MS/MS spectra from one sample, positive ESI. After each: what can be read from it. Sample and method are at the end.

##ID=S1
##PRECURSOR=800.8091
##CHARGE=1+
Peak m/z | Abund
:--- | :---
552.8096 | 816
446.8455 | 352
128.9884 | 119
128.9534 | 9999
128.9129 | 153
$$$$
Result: Unassigned. Elutes at 16.8 min. Energy setting: 35.

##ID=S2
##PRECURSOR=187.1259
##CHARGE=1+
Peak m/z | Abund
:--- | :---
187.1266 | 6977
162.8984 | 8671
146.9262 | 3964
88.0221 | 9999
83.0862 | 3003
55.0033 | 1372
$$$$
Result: Not annotated. Elutes at 17.4 min. Energy setting: 35.

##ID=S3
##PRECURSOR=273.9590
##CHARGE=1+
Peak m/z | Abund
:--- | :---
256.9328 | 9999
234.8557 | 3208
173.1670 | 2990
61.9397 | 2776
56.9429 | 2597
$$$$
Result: No confident match or formula. Elutes at 18.9 min. Energy setting: 35.

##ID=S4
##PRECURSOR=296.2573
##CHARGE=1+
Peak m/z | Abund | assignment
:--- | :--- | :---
183.1382 | 6152 | C11H19O2+
167.0894 | 4521 | 
166.0867 | 5795 | 
159.0027 | 3142 | 
153.1277 | 7748 | C10H17O+
141.1273 | 4301 | C9H17O+
135.1168 | 4694 | C10H15+
123.1165 | 3964 | C9H15+
121.1012 | 4772 | C9H13+
107.0947 | 3242 | 
107.0868 | 3752 | 
95.0859 | 3825 | C7H11+
81.0703 | 6132 | C6H9+
71.0862 | 9999 | C5H11+
70.0130 | 3342 | 
67.0549 | 4087 | C5H7+
57.0707 | 4157 | C4H9+
$$$$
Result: Ion formula C18H34NO2+; adduct and structure open. Elutes at 23.0 min. Energy setting: 35.

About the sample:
Organism: Mus musculus
MS platform: Thermo Q Exactive Orbitrap
Study design: Atlas of mouse fetal tissue metabolism from mid to late gestation in normal and diabetic (Akita) pregnancy, using 13C-glucose infusion of dams. Fetal brain and heart and maternal serum were compared across embryonic days and maternal genotype.
Health: normal pregnancy (euglycemic)
Time: embryonic day 12
Genotype: wild type dam
Treatment: 13C-glucose infusion of dam for 3 hours
Material: maternal serum
Data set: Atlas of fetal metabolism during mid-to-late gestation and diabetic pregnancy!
